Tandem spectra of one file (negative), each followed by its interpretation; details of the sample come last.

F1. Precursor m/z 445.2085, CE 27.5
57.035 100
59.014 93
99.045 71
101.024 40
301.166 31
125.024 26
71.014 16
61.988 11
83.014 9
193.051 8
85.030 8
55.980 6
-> Main product ions: 101.024 C4H5O3-, 99.045 C5H7O2-, 59.014 C2H3O2-, 57.035 C3H5O-. Ion formula C21H33O10-; adduct and structure open.

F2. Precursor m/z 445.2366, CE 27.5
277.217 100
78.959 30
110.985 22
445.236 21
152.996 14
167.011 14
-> Main product ions: 277.217 C18H29O2-, 78.959 O3P-. Likely formula C22H39O7P ([M-H]-, ion C22H38O7P-).
Ranked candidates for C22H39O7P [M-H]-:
  CCC=CCC=CCC=CCCCCCCCC(=O)OCC(O)COP(=O)(O)OC (in silico) 0.13
  CCC=CCC=CCC=CCCCCCCCC(=O)OC(CO)COP(=O)(O)OC (in silico) 0.04
  not listed 0.83

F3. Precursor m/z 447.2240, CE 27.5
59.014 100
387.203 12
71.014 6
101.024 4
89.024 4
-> Assigned ions: 387.203 C19H31O8-, 71.014 C3H3O2-, 59.014 C2H3O2-. Ion formula C21H35O10-; adduct and structure open.

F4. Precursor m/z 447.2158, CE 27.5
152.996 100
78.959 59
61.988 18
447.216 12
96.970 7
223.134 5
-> Fragments: 152.996 C3H6O5P-, 78.959 O3P-. Ion formula C21H36O8P-; adduct and structure open.

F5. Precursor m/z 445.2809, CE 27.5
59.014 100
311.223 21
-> Main product ions: 311.223 C18H31O4-, 59.014 C2H3O2-. Tentative composition C23H41O8-.

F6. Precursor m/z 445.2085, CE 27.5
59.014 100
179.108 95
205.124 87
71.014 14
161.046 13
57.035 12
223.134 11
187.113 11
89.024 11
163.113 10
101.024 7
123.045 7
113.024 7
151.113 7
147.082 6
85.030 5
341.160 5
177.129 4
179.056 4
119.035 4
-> Fragment formulas: 205.124 C13H17O2-, 179.108 C11H15O2-, 71.014 C3H3O2-, 59.014 C2H3O2-. Level 3: related to the [M+HCOO]- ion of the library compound, CC1=CC(=O)CC(C)(C)C1C=CC(CO)OC1OC(CO)C(O)C(O)C1O, with +CH2 (+14.0157 Da). So [M+HCOO]- of C20H32O8. The scaffold is a hypothesis.

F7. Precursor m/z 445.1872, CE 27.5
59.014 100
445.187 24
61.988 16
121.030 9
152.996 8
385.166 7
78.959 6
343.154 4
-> Main product ions: 385.166 C22H25O6-, 121.030 C7H5O2-, 59.014 C2H3O2-. Ion formula C24H29O8-; adduct and structure open.

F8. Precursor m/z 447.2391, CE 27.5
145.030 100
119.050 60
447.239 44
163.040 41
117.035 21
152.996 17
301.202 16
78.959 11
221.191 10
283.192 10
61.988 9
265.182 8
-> Fragment formulas: 301.202 C16H29O5-, 221.191 C15H25O-, 163.040 C9H7O3-, 145.030 C9H5O2-, 119.050 C8H7O-, 117.035 C8H5O-. Likely formula C25H36O7 ([M-H]-, ion C25H35O7-).

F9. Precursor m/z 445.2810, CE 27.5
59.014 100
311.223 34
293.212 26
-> Peaks explained: 311.223 C18H31O4-, 293.212 C18H29O3-, 59.014 C2H3O2-. Tentative composition C23H41O8-.

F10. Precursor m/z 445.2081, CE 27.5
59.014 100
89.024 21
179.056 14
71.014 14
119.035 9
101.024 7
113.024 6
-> Assigned ions: 179.056 C6H11O6-, 89.024 C3H5O3-, 59.014 C2H3O2-. Likely formula C21H34O10 ([M-H]-, ion C21H33O10-). Likely class: Prenol lipids.
Ranked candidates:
  CC(C=CC1(O)C(C)(C)CC(OC2OC(CO)C(O)C(O)C2O)CC1(C)O)=CC(=O)O as [M-H]- 0.05
  CC(=O)C=CC=C1C(C)(C)CC(OC2OC(CO)C(O)C(O)C2O)CC1(C)O as [M+HCOO]- 0.04
  CC(=CCC(COC1OC(CO)C(O)C(O)C1O)C(C)C(=O)O)CC1CC(C)C(=O)O1 as [M-H]- 0.03
  not listed 0.88

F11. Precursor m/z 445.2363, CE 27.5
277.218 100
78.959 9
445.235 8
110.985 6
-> Fragment formulas: 277.218 C18H29O2-, 78.959 O3P-. Likely formula C22H39O7P ([M-H]-, ion C22H38O7P-).
Ranked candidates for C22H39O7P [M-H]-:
  CCC=CCC=CCC=CCCCCCCCC(=O)OCC(O)COP(=O)(O)OC (in silico) 0.13
  CCC=CCC=CCC=CCCCCCCCC(=O)OC(CO)COP(=O)(O)OC (in silico) 0.04
  not listed 0.83

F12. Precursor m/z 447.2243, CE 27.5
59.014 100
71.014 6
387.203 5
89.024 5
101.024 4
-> Fragment formulas: 71.014 C3H3O2-, 59.014 C2H3O2-. Ion formula C21H35O10-; adduct and structure open.

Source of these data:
Source given for the study: Cycas revoluta
MS platform: Q Exactive
Project: Reference metabolome of Cycas revoluta, several tissues, redundant spectra removed
